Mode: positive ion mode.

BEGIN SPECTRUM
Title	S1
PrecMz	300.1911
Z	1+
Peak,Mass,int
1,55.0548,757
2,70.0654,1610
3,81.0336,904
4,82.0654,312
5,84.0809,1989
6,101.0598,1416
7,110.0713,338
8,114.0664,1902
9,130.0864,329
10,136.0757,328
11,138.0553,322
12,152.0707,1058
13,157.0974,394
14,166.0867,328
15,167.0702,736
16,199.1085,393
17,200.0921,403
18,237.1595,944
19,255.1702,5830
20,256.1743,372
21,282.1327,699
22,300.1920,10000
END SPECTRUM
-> Level 4: C14H25N3O4 | [M+H]+. Eluted at 24 s.
Annotated peaks: 55.0548 C4H7+; 70.0654 C4H8N+; 81.0336 C5H5O+; 82.0654 C5H8N+; 84.0809 C5H10N+; 101.0598 C5H9O2+; 110.0713 C5H8N3+; 114.0664 C4H8N3O+; 130.0864 C6H12NO2+; 136.0757 C8H10NO+; 138.0553 C7H8NO2+; 152.0707 C8H10NO2+; 157.0974 C7H13N2O2+; 166.0867 C9H12NO2+; 167.0702 C9H11O3+; 199.1085 C9H15N2O3+; 200.0921 C9H14NO4+; 237.1595 C13H21N2O2+ (loss of CH5NO2); 255.1702 C13H23N2O3+ (loss of CH3NO); 300.1920 C14H26N3O4+ precursor

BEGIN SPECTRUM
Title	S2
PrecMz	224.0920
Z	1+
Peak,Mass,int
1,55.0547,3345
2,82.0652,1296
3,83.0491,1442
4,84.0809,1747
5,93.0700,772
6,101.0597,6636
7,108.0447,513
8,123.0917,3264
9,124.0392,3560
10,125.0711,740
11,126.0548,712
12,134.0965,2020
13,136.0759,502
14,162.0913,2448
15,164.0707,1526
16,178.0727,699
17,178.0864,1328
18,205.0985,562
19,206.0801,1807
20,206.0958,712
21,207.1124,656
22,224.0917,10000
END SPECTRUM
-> Tentative composition C11H14NO4+. Eluted at 26 s.
Annotated peaks: 55.0547 C4H7+; 82.0652 C5H8N+; 83.0491 C5H7O+; 84.0809 C5H10N+; 93.0700 C7H9+; 101.0597 C5H9O2+; 108.0447 C6H6NO+; 124.0392 C6H6NO2+; 126.0548 C6H8NO2+ (loss of C5H6O2); 134.0965 C9H12N+ (loss of C2H2O4); 136.0759 C8H10NO+ (loss of C3H4O3); 162.0913 C10H12NO+ (loss of CH2O3); 164.0707 C9H10NO2+ (loss of C2H4O2); 178.0864 C10H12NO2+ (loss of CH2O2); 224.0917 C11H14NO4+ precursor

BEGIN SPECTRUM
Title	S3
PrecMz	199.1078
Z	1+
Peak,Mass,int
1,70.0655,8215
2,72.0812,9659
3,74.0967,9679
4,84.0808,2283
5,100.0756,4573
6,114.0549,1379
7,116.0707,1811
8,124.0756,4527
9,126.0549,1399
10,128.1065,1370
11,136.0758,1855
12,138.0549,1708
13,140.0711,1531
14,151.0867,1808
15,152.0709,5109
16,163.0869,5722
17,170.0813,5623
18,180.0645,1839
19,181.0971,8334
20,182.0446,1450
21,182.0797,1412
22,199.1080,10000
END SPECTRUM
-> Composition C9H15N2O3+; not identified further. Eluted at 28 s.
Annotated peaks: 70.0655 C4H8N+; 72.0812 C4H10N+; 74.0967 C4H12N+; 84.0808 C5H10N+; 100.0756 C5H10NO+ (loss of C4H5NO2); 114.0549 C5H8NO2+ (loss of C4H7NO); 116.0707 C5H10NO2+ (loss of C4H5NO); 124.0756 C7H10NO+ (loss of C2H5NO2); 126.0549 C6H8NO2+ (loss of C3H7NO); 128.1065 C7H14NO+ (loss of C2HNO2); 136.0758 C8H10NO+ (loss of CH5NO2); 138.0549 C7H8NO2+ (loss of C2H7NO); 140.0711 C7H10NO2+ (loss of C2H5NO); 151.0867 C8H11N2O+ (loss of CH4O2); 152.0709 C8H10NO2+ (loss of CH5NO); 163.0869 C9H11N2O+ (loss of 2 H2O); 170.0813 C8H12NO3+ (loss of CH3N); 181.0971 C9H13N2O2+ (loss of H2O); 199.1080 C9H15N2O3+ precursor

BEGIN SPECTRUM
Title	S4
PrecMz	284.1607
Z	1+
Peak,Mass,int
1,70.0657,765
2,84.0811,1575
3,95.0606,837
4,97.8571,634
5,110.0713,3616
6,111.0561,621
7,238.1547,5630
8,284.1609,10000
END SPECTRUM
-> Composition C13H22N3O4+; not identified further. Eluted at 32 s.
Annotated peaks: 70.0657 C4H8N+; 84.0811 C5H10N+; 95.0606 C5H7N2+; 110.0713 C5H8N3+; 111.0561 C5H7N2O+; 238.1547 C12H20N3O2+ (loss of CH2O2); 284.1609 C13H22N3O4+ precursor

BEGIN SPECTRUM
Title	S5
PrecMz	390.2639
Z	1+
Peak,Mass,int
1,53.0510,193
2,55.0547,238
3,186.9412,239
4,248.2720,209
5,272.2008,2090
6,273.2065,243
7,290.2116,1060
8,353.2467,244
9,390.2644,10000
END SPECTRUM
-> Composition C23H36NO4+; not identified further. Eluted at 253 s.
Annotated peaks: 55.0547 C4H7+; 272.2008 C18H26NO+; 290.2116 C18H28NO2+; 390.2644 C23H36NO4+ precursor

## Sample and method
Sample origin: Rattus
Mass spectrometer: Q Exactive
Preparation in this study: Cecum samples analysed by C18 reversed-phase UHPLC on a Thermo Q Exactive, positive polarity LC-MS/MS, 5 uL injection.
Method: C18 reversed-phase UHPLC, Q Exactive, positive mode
Material: cecum
Data set: SEED - Rat Cecum
